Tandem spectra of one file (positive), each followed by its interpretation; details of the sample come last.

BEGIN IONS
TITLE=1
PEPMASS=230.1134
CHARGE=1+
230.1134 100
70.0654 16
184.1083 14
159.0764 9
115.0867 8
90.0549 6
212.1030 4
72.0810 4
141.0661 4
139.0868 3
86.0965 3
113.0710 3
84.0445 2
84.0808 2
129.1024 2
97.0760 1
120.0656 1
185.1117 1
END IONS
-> C9H16N3O4+; most likely C9H15N3O4 as [M+H]+. No structure assigned. Elutes at 0.4 min.
Assigned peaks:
  230.1134 = C9H16N3O4+ precursor
  212.1030 = C9H14N3O3+
  184.1083 = C8H14N3O2+
  159.0764 = C6H11N2O3+
  141.0661 = C6H9N2O2+
  139.0868 = C7H11N2O+
  129.1024 = C6H13N2O+
  120.0656 = C4H10NO3+
  115.0867 = C5H11N2O+
  113.0710 = C5H9N2O+
  97.0760 = C5H9N2+
  90.0549 = C3H8NO2+
  86.0965 = C5H12N+
  84.0808 = C5H10N+
  84.0445 = C4H6NO+
  72.0810 = C4H10N+
  70.0654 = C4H8N+

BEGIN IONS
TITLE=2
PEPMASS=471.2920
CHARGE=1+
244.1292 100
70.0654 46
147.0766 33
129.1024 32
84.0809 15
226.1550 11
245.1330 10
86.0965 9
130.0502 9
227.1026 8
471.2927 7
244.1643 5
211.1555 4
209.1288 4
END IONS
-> Ion formula C21H39N6O6+; adduct and structure open. Elutes at 0.3 min.
Assigned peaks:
  471.2927 = C21H39N6O6+ precursor
  244.1292 = C10H18N3O4+
  227.1026 = C10H15N2O4+
  226.1550 = C11H20N3O2+
  211.1555 = C10H19N4O+
  209.1288 = C11H17N2O2+
  147.0766 = C5H11N2O3+
  130.0502 = C5H8NO3+
  129.1024 = C6H13N2O+
  86.0965 = C5H12N+
  84.0809 = C5H10N+
  70.0654 = C4H8N+

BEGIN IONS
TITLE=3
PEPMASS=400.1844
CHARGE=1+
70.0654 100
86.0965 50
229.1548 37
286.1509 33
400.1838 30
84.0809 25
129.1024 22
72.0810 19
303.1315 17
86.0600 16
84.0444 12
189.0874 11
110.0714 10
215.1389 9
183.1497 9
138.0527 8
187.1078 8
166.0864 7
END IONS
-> C19H27N3NaO5+; most likely C19H27N3O5 as [M+Na]+. No structure assigned. Elutes at 1.9 min.
Assigned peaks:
  400.1838 = C19H27N3NaO5+ precursor
  303.1315 = C14H20N2NaO4+
  229.1548 = C11H21N2O3+
  215.1389 = C10H19N2O3+
  189.0874 = C7H13N2O4+
  187.1078 = C8H15N2O3+
  183.1497 = C10H19N2O+
  166.0864 = C9H12NO2+
  138.0527 = C5H9NNaO2+
  129.1024 = C6H13N2O+
  110.0714 = C5H8N3+
  86.0965 = C5H12N+
  86.0600 = C4H8NO+
  84.0809 = C5H10N+
  84.0444 = C4H6NO+
  72.0810 = C4H10N+
  70.0654 = C4H8N+

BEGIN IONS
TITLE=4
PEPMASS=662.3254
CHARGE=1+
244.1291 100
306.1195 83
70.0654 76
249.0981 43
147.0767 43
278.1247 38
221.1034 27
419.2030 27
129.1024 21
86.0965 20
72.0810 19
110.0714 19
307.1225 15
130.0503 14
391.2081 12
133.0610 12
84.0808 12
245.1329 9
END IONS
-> C29H44N9O9+; most likely C29H43N9O9 as [M+H]+. No structure assigned. Elutes at 2.0 min.
Assigned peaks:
  249.0981 = C11H13N4O3+
  244.1291 = C10H18N3O4+
  221.1034 = C10H13N4O2+
  147.0767 = C5H11N2O3+
  133.0610 = C4H9N2O3+
  130.0503 = C5H8NO3+
  129.1024 = C6H13N2O+
  110.0714 = C5H8N3+
  86.0965 = C5H12N+
  84.0808 = C5H10N+
  72.0810 = C4H10N+
  70.0654 = C4H8N+
Structure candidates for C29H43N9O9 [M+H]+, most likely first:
  CCC(C)C(NC(=O)CNC(=O)C(Cc1cnc[nH]1)NC(=O)C1CCC(=O)N1)C(=O)N1CCCC1C(=O)NC(CCC(N)=O)C(=O)O (in silico), p=0.08
  CC(C)CC(NC(=O)CNC(=O)C(Cc1cnc[nH]1)NC(=O)C1CCC(=O)N1)C(=O)N1CCCC1C(=O)NC(CCC(N)=O)C(=O)O (in silico), p=0.03
  something else, p=0.89

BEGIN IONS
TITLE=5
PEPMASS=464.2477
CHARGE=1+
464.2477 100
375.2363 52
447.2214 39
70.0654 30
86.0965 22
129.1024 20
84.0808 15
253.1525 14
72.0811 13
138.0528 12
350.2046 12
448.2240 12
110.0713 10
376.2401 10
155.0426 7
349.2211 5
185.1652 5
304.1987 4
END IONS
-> C20H35N5NaO6+; most likely C20H35N5O6 as [M+Na]+. No structure assigned. Elutes at 0.7 min.
Assigned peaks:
  464.2477 = C20H35N5NaO6+ precursor
  447.2214 = C20H32N4NaO6+
  375.2363 = C18H32N4NaO3+
  349.2211 = C16H30N4NaO3+
  304.1987 = C12H26N5O4+
  253.1525 = C11H22N2NaO3+
  185.1652 = C10H21N2O+
  155.0426 = C4H8N2NaO3+
  138.0528 = C5H9NNaO2+
  129.1024 = C6H13N2O+
  110.0713 = C5H8N3+
  86.0965 = C5H12N+
  84.0808 = C5H10N+
  72.0811 = C4H10N+
  70.0654 = C4H8N+

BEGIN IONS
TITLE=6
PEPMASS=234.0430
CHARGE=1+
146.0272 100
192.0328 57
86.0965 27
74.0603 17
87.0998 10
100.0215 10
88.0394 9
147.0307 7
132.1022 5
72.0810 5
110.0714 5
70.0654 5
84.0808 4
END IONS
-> C8H12NO5S+; most likely C8H11NO5S as [M+H]+. No structure assigned. Elutes at 0.7 min.
Assigned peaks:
  192.0328 = C6H10NO4S+
  146.0272 = C5H8NO2S+
  100.0215 = C4H6NS+
  88.0394 = C3H6NO2+
  86.0965 = C5H12N+
  84.0808 = C5H10N+
  74.0603 = C3H8NO+
  72.0810 = C4H10N+
  70.0654 = C4H8N+
Structure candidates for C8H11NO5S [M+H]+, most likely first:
  3-acetyl-2-methyl-1,3-thiazolidine-2,4-dicarboxylic acid, CC(=O)N1C(C(=O)O)CSC1(C)C(=O)O, p=0.50
  COC(=O)C1CSC(C(=O)O)N1C(C)=O, p=0.04
  2-acetamido-3-[(E)-2-carboxyethenyl]sulfanylpropanoic acid, CC(=O)NC(CSC=CC(=O)O)C(=O)O, p=0.03
  3-acetylsulfanyl-2-(2-oxopropanoylamino)propanoic acid, CC(=O)SCC(NC(=O)C(C)=O)C(=O)O, p=0.03
  something else, p=0.40

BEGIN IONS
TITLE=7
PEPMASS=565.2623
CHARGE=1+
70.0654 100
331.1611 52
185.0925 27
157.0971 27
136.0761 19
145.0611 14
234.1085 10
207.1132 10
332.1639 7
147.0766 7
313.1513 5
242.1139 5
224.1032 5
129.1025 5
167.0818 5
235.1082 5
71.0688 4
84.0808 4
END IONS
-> C25H37N6O9+; most likely C25H36N6O9 as [M+H]+. No structure assigned. Elutes at 1.1 min.
Assigned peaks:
  331.1611 = C13H23N4O6+
  313.1513 = C13H21N4O5+
  242.1139 = C10H16N3O4+
  235.1082 = C12H15N2O3+
  234.1085 = C8H16N3O5+
  224.1032 = C10H14N3O3+
  207.1132 = C11H15N2O2+
  185.0925 = C8H13N2O3+
  167.0818 = C8H11N2O2+
  157.0971 = C7H13N2O2+
  147.0766 = C5H11N2O3+
  145.0611 = C5H9N2O3+
  136.0761 = C8H10NO+
  129.1025 = C6H13N2O+
  84.0808 = C5H10N+
  70.0654 = C4H8N+
Structure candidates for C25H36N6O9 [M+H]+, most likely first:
  CC(N)C(=O)NC(Cc1ccc(O)cc1)C(=O)N1CCCC1C(=O)NC(CO)C(=O)NCC(=O)NC(C)C(=O)O (in silico), p=0.17
  something else, p=0.83

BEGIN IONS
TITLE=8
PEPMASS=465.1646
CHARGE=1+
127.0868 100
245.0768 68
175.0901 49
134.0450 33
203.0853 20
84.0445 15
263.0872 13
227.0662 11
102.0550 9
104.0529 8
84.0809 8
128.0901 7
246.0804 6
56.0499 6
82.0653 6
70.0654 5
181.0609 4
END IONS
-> C17H29N4O9S+; most likely C17H28N4O9S as [M+H]+. No structure assigned. Elutes at 0.4 min.
Assigned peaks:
  263.0872 = C9H15N2O7+
  245.0768 = C9H13N2O6+
  227.0662 = C9H11N2O5+
  181.0609 = C8H9N2O3+
  175.0901 = C7H15N2OS+
  134.0450 = C4H8NO4+
  127.0868 = C6H11N2O+
  104.0529 = C4H10NS+
  102.0550 = C4H8NO2+
  84.0809 = C5H10N+
  84.0445 = C4H6NO+
  82.0653 = C5H8N+
  70.0654 = C4H8N+
  56.0499 = C3H6N+
Structure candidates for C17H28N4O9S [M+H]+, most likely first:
  CSCCC(NC(=O)C(C)N)C(=O)NC(CCC(=O)O)C(=O)NC(CC(=O)O)C(=O)O (in silico), p=0.18
  something else, p=0.82

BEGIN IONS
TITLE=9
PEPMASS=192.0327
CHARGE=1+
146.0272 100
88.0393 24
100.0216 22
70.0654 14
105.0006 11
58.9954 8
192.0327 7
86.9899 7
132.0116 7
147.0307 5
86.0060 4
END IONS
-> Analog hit: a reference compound | CC(NC(CS)C(=O)O)C(=O)O | [M+H]+ | delta -2.0157 | -H2. 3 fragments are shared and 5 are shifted. Formula C6H9NO4S, [M+H]+. Reads as two fewer hydrogens (one more ring or double bond). The formula is firmer than the structure. Possibly an in-source product of scan 6. Elutes at 0.7 min.
Assigned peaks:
  192.0327 = C6H10NO4S+ precursor
  146.0272 = C5H8NO2S+
  105.0006 = C3H5O2S+
  100.0216 = C4H6NS+
  88.0393 = C3H6NO2+
  86.9899 = C3H3OS+
  58.9954 = C2H3S+

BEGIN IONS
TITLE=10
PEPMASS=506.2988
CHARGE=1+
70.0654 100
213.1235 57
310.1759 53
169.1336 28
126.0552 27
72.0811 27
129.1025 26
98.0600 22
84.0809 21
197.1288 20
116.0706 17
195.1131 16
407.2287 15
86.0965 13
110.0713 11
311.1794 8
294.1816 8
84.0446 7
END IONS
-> C25H40N5O6+; most likely C25H39N5O6 as [M+H]+. No structure assigned. Elutes at 1.9 min.
Assigned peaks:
  407.2287 = C20H31N4O5+
  310.1759 = C15H24N3O4+
  294.1816 = C15H24N3O3+
  213.1235 = C10H17N2O3+
  197.1288 = C10H17N2O2+
  195.1131 = C10H15N2O2+
  169.1336 = C9H17N2O+
  129.1025 = C6H13N2O+
  126.0552 = C6H8NO2+
  116.0706 = C5H10NO2+
  110.0713 = C5H8N3+
  98.0600 = C5H8NO+
  86.0965 = C5H12N+
  84.0809 = C5H10N+
  84.0446 = C4H6NO+
  72.0811 = C4H10N+
  70.0654 = C4H8N+
Structure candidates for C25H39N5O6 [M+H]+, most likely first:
  CC(C)C(N)C(=O)N1CCCC1C(=O)N1CCCC1C(=O)N1CCCC1C(=O)N1CCCC1C(=O)O (in silico), p=0.20
  CC(C)C(NC(=O)C1CCCN1)C(=O)N1CCCC1C(=O)N1CCCC1C(=O)N1CCCC1C(=O)O (in silico), p=0.03
  something else, p=0.77

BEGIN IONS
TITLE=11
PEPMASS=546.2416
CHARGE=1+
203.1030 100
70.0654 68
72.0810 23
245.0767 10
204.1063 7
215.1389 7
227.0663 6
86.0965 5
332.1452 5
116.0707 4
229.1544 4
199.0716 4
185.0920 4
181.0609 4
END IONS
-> C22H36N5O11+; most likely C22H35N5O11 as [M+H]+. No structure assigned. Elutes at 0.7 min.
Assigned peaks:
  332.1452 = C13H22N3O7+
  245.0767 = C9H13N2O6+
  229.1544 = C11H21N2O3+
  227.0663 = C9H11N2O5+
  215.1389 = C10H19N2O3+
  203.1030 = C8H15N2O4+
  199.0716 = C8H11N2O4+
  185.0920 = C8H13N2O3+
  181.0609 = C8H9N2O3+
  116.0707 = C5H10NO2+
  86.0965 = C5H12N+
  72.0810 = C4H10N+
  70.0654 = C4H8N+
Structure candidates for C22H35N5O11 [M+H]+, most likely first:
  CC(C)C(NC(=O)C(CCC(=O)O)NC(=O)C(N)CC(=O)O)C(=O)N1CCCC1C(=O)NC(CO)C(=O)O (in silico), p=0.13
  something else, p=0.87

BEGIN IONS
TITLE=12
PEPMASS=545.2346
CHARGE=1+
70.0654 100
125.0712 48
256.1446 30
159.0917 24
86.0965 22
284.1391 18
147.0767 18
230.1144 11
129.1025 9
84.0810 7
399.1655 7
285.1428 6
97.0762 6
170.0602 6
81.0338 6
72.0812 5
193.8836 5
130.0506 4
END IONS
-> C25H33N6O8+; most likely C25H32N6O8 as [M+H]+. No structure assigned. Elutes at 1.7 min.
Assigned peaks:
  399.1655 = C20H23N4O5+
  284.1391 = C16H18N3O2+
  256.1446 = C15H18N3O+
  230.1144 = C9H16N3O4+
  170.0602 = C11H8NO+
  159.0917 = C10H11N2+
  147.0767 = C5H11N2O3+
  130.0506 = C5H8NO3+
  129.1025 = C6H13N2O+
  125.0712 = C6H9N2O+
  97.0762 = C5H9N2+
  86.0965 = C5H12N+
  84.0810 = C5H10N+
  81.0338 = C5H5O+
  72.0812 = C4H10N+
  70.0654 = C4H8N+
Structure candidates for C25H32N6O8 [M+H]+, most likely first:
  NC(=O)CCC(NC(=O)C(CC(=O)O)NC(=O)C(Cc1c[nH]c2ccccc12)NC(=O)C1CCCN1)C(=O)O (in silico), p=0.22
  something else, p=0.78

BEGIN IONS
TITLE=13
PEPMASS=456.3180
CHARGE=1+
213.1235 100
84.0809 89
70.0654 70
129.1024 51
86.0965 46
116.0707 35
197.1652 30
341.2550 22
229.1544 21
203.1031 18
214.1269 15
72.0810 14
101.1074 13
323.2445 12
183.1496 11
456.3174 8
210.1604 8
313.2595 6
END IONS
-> C22H42N5O5+; most likely C22H41N5O5 as [M+H]+. No structure assigned. Elutes at 1.5 min.
Assigned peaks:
  456.3174 = C22H42N5O5+ precursor
  341.2550 = C17H33N4O3+
  323.2445 = C17H31N4O2+
  313.2595 = C16H33N4O2+
  229.1544 = C11H21N2O3+
  213.1235 = C10H17N2O3+
  210.1604 = C11H20N3O+
  203.1031 = C8H15N2O4+
  197.1652 = C11H21N2O+
  183.1496 = C10H19N2O+
  129.1024 = C6H13N2O+
  116.0707 = C5H10NO2+
  101.1074 = C5H13N2+
  86.0965 = C5H12N+
  84.0809 = C5H10N+
  72.0810 = C4H10N+
  70.0654 = C4H8N+

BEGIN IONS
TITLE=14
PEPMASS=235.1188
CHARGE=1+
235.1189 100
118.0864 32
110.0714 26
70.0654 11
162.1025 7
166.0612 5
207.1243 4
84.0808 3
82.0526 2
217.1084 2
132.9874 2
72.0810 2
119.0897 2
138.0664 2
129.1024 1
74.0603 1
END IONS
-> Ion formula C11H15N4O2+; adduct and structure open. Elutes at 0.3 min.
Assigned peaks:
  235.1189 = C11H15N4O2+ precursor
  217.1084 = C11H13N4O+
  207.1243 = C10H15N4O+
  166.0612 = C7H8N3O2+
  162.1025 = C9H12N3+
  138.0664 = C6H8N3O+
  118.0864 = C5H12NO2+
  110.0714 = C5H8N3+
  84.0808 = C5H10N+
  74.0603 = C3H8NO+
  72.0810 = C4H10N+
  70.0654 = C4H8N+

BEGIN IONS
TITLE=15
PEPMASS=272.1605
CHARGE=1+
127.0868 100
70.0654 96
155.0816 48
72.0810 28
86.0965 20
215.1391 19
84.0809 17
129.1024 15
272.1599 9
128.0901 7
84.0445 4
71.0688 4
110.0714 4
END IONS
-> C12H22N3O4+; most likely C12H21N3O4 as [M+H]+. No structure assigned. Elutes at 0.5 min.
Assigned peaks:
  272.1599 = C12H22N3O4+ precursor
  215.1391 = C10H19N2O3+
  155.0816 = C7H11N2O2+
  129.1024 = C6H13N2O+
  127.0868 = C6H11N2O+
  110.0714 = C5H8N3+
  86.0965 = C5H12N+
  84.0809 = C5H10N+
  84.0445 = C4H6NO+
  72.0810 = C4H10N+
  70.0654 = C4H8N+
Structure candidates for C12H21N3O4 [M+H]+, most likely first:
  Gly-Pro-Val, CC(C)C(NC(=O)C1CCCN1C(=O)CN)C(=O)O, p=0.14
  something else, p=0.86

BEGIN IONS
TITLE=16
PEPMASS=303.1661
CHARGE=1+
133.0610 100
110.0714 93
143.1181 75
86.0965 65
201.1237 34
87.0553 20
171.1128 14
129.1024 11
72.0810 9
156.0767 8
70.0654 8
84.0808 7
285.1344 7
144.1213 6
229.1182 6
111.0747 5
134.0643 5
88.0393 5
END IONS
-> C12H23N4O5+; most likely C12H22N4O5 as [M+H]+. No structure assigned. Elutes at 0.4 min.
Assigned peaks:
  229.1182 = C10H17N2O4+
  201.1237 = C9H17N2O3+
  171.1128 = C8H15N2O2+
  156.0767 = C6H10N3O2+
  143.1181 = C7H15N2O+
  133.0610 = C4H9N2O3+
  129.1024 = C6H13N2O+
  110.0714 = C5H8N3+
  88.0393 = C3H6NO2+
  87.0553 = C3H7N2O+
  86.0965 = C5H12N+
  84.0808 = C5H10N+
  72.0810 = C4H10N+
  70.0654 = C4H8N+

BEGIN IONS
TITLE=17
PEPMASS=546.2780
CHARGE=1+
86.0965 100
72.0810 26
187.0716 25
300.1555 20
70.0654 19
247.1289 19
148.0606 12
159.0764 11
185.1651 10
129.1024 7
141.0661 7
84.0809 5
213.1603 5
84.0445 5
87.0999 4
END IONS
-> C23H40N5O10+; most likely C23H39N5O10 as [M+H]+. No structure assigned. Elutes at 2.0 min.
Assigned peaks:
  300.1555 = C13H22N3O5+
  247.1289 = C10H19N2O5+
  213.1603 = C11H21N2O2+
  187.0716 = C7H11N2O4+
  185.1651 = C10H21N2O+
  159.0764 = C6H11N2O3+
  148.0606 = C5H10NO4+
  141.0661 = C6H9N2O2+
  129.1024 = C6H13N2O+
  86.0965 = C5H12N+
  84.0809 = C5H10N+
  84.0445 = C4H6NO+
  72.0810 = C4H10N+
  70.0654 = C4H8N+
Structure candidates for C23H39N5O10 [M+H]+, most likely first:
  CCC(C)C(NC(=O)C(CCC(=O)O)NC(=O)CN)C(=O)NC(C(=O)NC(CCC(=O)O)C(=O)O)C(C)C (in silico), p=0.13
  something else, p=0.87

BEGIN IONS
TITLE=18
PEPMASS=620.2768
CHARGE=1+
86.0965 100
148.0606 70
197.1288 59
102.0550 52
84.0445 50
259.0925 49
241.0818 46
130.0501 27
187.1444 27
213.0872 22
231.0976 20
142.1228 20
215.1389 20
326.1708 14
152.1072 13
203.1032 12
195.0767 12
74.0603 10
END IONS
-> C25H42N5O13+; most likely C25H41N5O13 as [M+H]+. No structure assigned. Elutes at 0.6 min.
Assigned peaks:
  326.1708 = C15H24N3O5+
  259.0925 = C10H15N2O6+
  241.0818 = C10H13N2O5+
  231.0976 = C9H15N2O5+
  215.1389 = C10H19N2O3+
  213.0872 = C9H13N2O4+
  203.1032 = C8H15N2O4+
  197.1288 = C10H17N2O2+
  195.0767 = C9H11N2O3+
  187.1444 = C9H19N2O2+
  152.1072 = C9H14NO+
  148.0606 = C5H10NO4+
  142.1228 = C8H16NO+
  130.0501 = C5H8NO3+
  102.0550 = C4H8NO2+
  86.0965 = C5H12N+
  84.0445 = C4H6NO+
  74.0603 = C3H8NO+
Structure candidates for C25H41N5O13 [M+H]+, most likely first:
  CC(C)CC(N)C(=O)NC(C(=O)NC(CCC(=O)O)C(=O)NC(CCC(=O)O)C(=O)NC(CCC(=O)O)C(=O)O)C(C)O (in silico), p=0.09
  CCC(C)C(N)C(=O)NC(C(=O)NC(CCC(=O)O)C(=O)NC(CCC(=O)O)C(=O)NC(CCC(=O)O)C(=O)O)C(C)O (in silico), p=0.04
  something else, p=0.87

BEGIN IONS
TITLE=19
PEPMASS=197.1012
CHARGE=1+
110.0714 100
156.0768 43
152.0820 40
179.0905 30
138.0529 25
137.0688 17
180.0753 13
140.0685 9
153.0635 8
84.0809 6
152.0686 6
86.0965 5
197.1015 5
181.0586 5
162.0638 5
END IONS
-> C6H14N4NaO2+; most likely C6H14N4O2 as [M+Na]+. No structure assigned. Elutes at 0.2 min.
Assigned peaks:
  197.1015 = C6H14N4NaO2+ precursor
  180.0753 = C6H11N3NaO2+
  179.0905 = C6H12N4NaO+
  156.0768 = C6H10N3O2+
  153.0635 = C5H10N2NaO2+
  140.0685 = C5H11NNaO2+
  138.0529 = C5H9NNaO2+
  137.0688 = C5H10N2NaO+
  110.0714 = C5H8N3+
  86.0965 = C5H12N+
  84.0809 = C5H10N+
Structure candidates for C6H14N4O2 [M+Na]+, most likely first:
  Arginine, NC(N)=NCCCC(N)C(=O)O, p=0.18
  something else, p=0.82

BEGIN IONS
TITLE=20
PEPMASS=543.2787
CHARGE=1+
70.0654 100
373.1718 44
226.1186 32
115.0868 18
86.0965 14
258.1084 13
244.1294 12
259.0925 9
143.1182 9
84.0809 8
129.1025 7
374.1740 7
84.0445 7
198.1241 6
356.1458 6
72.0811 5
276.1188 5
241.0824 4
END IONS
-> C23H39N6O9+; most likely C23H38N6O9 as [M+H]+. No structure assigned. Elutes at 2.0 min.
Assigned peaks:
  373.1718 = C15H25N4O7+
  356.1458 = C15H22N3O7+
  276.1188 = C10H18N3O6+
  259.0925 = C10H15N2O6+
  258.1084 = C10H16N3O5+
  244.1294 = C10H18N3O4+
  241.0824 = C10H13N2O5+
  226.1186 = C10H16N3O3+
  198.1241 = C9H16N3O2+
  143.1182 = C7H15N2O+
  129.1025 = C6H13N2O+
  115.0868 = C5H11N2O+
  86.0965 = C5H12N+
  84.0809 = C5H10N+
  84.0445 = C4H6NO+
  72.0811 = C4H10N+
  70.0654 = C4H8N+
Structure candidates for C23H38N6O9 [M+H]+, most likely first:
  CCC(C)C(NC(=O)CN)C(=O)N1CCCC1C(=O)NC(CCC(N)=O)C(=O)NC(CCC(=O)O)C(=O)O (in silico), p=0.10
  CC(C)CC(NC(=O)CN)C(=O)N1CCCC1C(=O)NC(CCC(N)=O)C(=O)NC(CCC(=O)O)C(=O)O (in silico), p=0.07
  something else, p=0.83

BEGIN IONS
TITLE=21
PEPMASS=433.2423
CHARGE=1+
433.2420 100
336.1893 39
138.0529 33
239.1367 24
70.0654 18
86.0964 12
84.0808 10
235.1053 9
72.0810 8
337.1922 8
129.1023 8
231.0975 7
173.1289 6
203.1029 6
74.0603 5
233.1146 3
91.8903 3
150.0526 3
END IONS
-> C20H34N4NaO5+; most likely C20H34N4O5 as [M+Na]+. No structure assigned. Elutes at 1.7 min.
Assigned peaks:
  433.2420 = C20H34N4NaO5+ precursor
  336.1893 = C15H27N3NaO4+
  239.1367 = C10H20N2NaO3+
  235.1053 = C10H16N2NaO3+
  233.1146 = C12H18NaO3+
  231.0975 = C9H15N2O5+
  203.1029 = C8H15N2O4+
  173.1289 = C8H17N2O2+
  150.0526 = C6H9NNaO2+
  138.0529 = C5H9NNaO2+
  129.1023 = C6H13N2O+
  86.0964 = C5H12N+
  84.0808 = C5H10N+
  74.0603 = C3H8NO+
  72.0810 = C4H10N+
  70.0654 = C4H8N+
Structure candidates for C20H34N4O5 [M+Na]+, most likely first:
  CC(C)C(N)C(=O)NC(C(=O)N1CCCC1C(=O)N1CCCC1C(=O)O)C(C)C, p=0.34
  something else, p=0.66

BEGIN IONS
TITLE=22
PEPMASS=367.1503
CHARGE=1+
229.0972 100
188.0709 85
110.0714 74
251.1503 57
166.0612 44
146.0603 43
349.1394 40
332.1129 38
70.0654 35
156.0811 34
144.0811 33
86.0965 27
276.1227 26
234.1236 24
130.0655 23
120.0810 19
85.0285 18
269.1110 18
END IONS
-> C17H23N2O7+; most likely C17H22N2O7 as [M+H]+. No structure assigned. Elutes at 0.9 min.
Assigned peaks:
  349.1394 = C17H21N2O6+
  332.1129 = C17H18NO6+
  276.1227 = C15H18NO4+
  229.0972 = C13H13N2O2+
  188.0709 = C11H10NO2+
  156.0811 = C11H10N+
  146.0603 = C9H8NO+
  144.0811 = C10H10N+
  130.0655 = C9H8N+
  120.0810 = C8H10N+
  86.0965 = C5H12N+
  85.0285 = C4H5O2+
  70.0654 = C4H8N+
Structure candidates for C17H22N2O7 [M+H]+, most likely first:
  1-beta-D-Glucopyranosyl-L-tryptophan, NC(Cc1cn(C2OC(CO)C(O)C(O)C2O)c2ccccc12)C(=O)O, p=0.09
  Tryptophan 2-C-mannoside, NC(Cc1c(C2OC(CO)C(O)C(O)C2O)[nH]c2ccccc12)C(=O)O, p=0.06
  something else, p=0.85

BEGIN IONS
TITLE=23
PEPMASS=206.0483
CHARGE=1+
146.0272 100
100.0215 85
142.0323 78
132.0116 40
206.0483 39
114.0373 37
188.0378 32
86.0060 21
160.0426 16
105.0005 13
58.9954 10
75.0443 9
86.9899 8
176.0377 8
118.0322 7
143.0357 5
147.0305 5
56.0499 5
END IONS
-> C7H12NO4S+; most likely C7H11NO4S as [M+H]+. No structure assigned. Likely class: Carboxylic acids and derivatives. Elutes at 0.8 min.
Assigned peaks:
  206.0483 = C7H12NO4S+ precursor
  188.0378 = C7H10NO3S+
  176.0377 = C6H10NO3S+
  160.0426 = C6H10NO2S+
  146.0272 = C5H8NO2S+
  142.0323 = C6H8NOS+
  132.0116 = C4H6NO2S+
  118.0322 = C4H8NOS+
  114.0373 = C5H8NS+
  105.0005 = C3H5O2S+
  100.0215 = C4H6NS+
  86.9899 = C3H3OS+
  86.0060 = C3H4NS+
  75.0443 = C3H7O2+
  58.9954 = C2H3S+
  56.0499 = C3H6N+
Structure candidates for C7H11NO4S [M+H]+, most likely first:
  CC(C(=O)O)C1NC(C(=O)O)CS1 (in silico), p=0.09
  CC(=O)C(O)C1NC(C(=O)O)CS1 (in silico), p=0.06
  something else, p=0.85

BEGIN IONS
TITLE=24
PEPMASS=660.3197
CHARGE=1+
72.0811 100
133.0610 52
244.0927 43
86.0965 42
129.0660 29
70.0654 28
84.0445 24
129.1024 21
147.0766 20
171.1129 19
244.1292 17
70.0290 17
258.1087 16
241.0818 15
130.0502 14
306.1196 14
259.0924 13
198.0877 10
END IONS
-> C27H46N7O12+; most likely C27H45N7O12 as [M+H]+. No structure assigned. Elutes at 2.0 min.
Assigned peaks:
  259.0924 = C10H15N2O6+
  258.1087 = C10H16N3O5+
  244.1292 = C10H18N3O4+
  244.0927 = C9H14N3O5+
  241.0818 = C10H13N2O5+
  198.0877 = C8H12N3O3+
  171.1129 = C8H15N2O2+
  147.0766 = C5H11N2O3+
  133.0610 = C4H9N2O3+
  130.0502 = C5H8NO3+
  129.1024 = C6H13N2O+
  129.0660 = C5H9N2O2+
  86.0965 = C5H12N+
  84.0445 = C4H6NO+
  72.0811 = C4H10N+
  70.0654 = C4H8N+
  70.0290 = C3H4NO+

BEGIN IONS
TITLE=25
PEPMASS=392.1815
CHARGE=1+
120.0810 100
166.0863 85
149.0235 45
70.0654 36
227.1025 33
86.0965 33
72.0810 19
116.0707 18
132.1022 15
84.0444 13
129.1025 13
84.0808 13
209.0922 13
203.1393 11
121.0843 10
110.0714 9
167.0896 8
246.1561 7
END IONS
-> C19H26N3O6+; most likely C19H25N3O6 as [M+H]+. No structure assigned. Elutes at 0.6 min.
Assigned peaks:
  227.1025 = C10H15N2O4+
  209.0922 = C10H13N2O3+
  203.1393 = C9H19N2O3+
  166.0863 = C9H12NO2+
  149.0235 = C8H5O3+
  132.1022 = C6H14NO2+
  129.1025 = C6H13N2O+
  120.0810 = C8H10N+
  116.0707 = C5H10NO2+
  110.0714 = C5H8N3+
  86.0965 = C5H12N+
  84.0808 = C5H10N+
  84.0444 = C4H6NO+
  72.0810 = C4H10N+
  70.0654 = C4H8N+
Structure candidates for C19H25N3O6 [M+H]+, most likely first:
  Glu-Phe-Pro, NC(CCC(=O)O)C(=O)NC(Cc1ccccc1)C(=O)N1CCCC1C(=O)O, p=0.10
  something else, p=0.90

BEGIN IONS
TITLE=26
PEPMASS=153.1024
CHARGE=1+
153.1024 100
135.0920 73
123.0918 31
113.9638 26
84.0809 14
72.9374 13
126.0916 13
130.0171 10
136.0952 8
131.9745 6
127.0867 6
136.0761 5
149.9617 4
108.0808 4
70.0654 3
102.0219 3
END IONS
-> Ion formula C8H13N2O+; adduct and structure open. Elutes at 1.1 min.
Assigned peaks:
  153.1024 = C8H13N2O+ precursor
  136.0761 = C8H10NO+
  135.0920 = C8H11N2+
  127.0867 = C6H11N2O+
  126.0916 = C7H12NO+
  123.0918 = C7H11N2+
  108.0808 = C7H10N+
  84.0809 = C5H10N+
  70.0654 = C4H8N+

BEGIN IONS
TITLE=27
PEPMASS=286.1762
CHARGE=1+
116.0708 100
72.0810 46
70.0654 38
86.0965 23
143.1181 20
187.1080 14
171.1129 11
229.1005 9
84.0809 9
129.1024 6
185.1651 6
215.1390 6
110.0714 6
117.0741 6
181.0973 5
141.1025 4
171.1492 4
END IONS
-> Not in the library, but it fragments like Leucylproline (CC(C)CC(N)C(=O)N1CCCC1C(=O)O) offset by +57.0215 = +C2H3NO. (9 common, 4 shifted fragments) Formula C13H23N3O4, [M+H]+. The formula is firmer than the structure. Elutes at 0.5 min.
Assigned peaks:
  187.1080 = C8H15N2O3+
  143.1181 = C7H15N2O+
  141.1025 = C7H13N2O+
  129.1024 = C6H13N2O+
  116.0708 = C5H10NO2+
  110.0714 = C5H8N3+
  86.0965 = C5H12N+
  84.0809 = C5H10N+
  72.0810 = C4H10N+
  70.0654 = C4H8N+

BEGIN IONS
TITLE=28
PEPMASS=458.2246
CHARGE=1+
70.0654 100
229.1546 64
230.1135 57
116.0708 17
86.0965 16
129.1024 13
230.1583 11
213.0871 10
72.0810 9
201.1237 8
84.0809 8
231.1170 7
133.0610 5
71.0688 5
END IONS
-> Ion formula C19H32N5O8+; adduct and structure open. Likely class: Polypeptides. Elutes at 0.7 min.
Assigned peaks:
  230.1135 = C9H16N3O4+
  229.1546 = C11H21N2O3+
  213.0871 = C9H13N2O4+
  201.1237 = C9H17N2O3+
  133.0610 = C4H9N2O3+
  129.1024 = C6H13N2O+
  116.0708 = C5H10NO2+
  86.0965 = C5H12N+
  84.0809 = C5H10N+
  72.0810 = C4H10N+
  70.0654 = C4H8N+

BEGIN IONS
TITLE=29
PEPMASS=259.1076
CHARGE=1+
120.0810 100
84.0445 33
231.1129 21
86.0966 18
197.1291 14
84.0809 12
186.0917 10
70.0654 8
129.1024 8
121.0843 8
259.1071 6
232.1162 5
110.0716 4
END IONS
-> Ion formula C14H15N2O3+; adduct and structure open. Elutes at 1.3 min.
Assigned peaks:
  259.1071 = C14H15N2O3+ precursor
  231.1129 = C13H15N2O2+
  186.0917 = C12H12NO+
  120.0810 = C8H10N+
  84.0809 = C5H10N+
  84.0445 = C4H6NO+
  70.0654 = C4H8N+
Structure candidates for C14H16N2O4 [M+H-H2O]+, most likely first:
  3-(5-benzyl-3,6-dioxopiperazin-2-yl)propanoic acid, O=C(O)CCC1NC(=O)C(Cc2ccccc2)NC1=O, p=0.41
  something else, p=0.59

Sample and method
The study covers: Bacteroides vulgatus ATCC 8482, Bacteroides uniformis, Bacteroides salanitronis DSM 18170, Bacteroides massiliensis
Acquired on: Q Exactive
Preparation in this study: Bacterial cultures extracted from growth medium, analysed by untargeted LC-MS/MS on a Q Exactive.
Sample metadata: strain: G010509575 | Faecalibacterium Prausnitzii ATCC 27768; material: bacterial culture; time: 0 h; treatment: no bile acids (control)
Project: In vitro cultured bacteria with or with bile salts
Tags: Bile acids, Mono-culture
MassIVE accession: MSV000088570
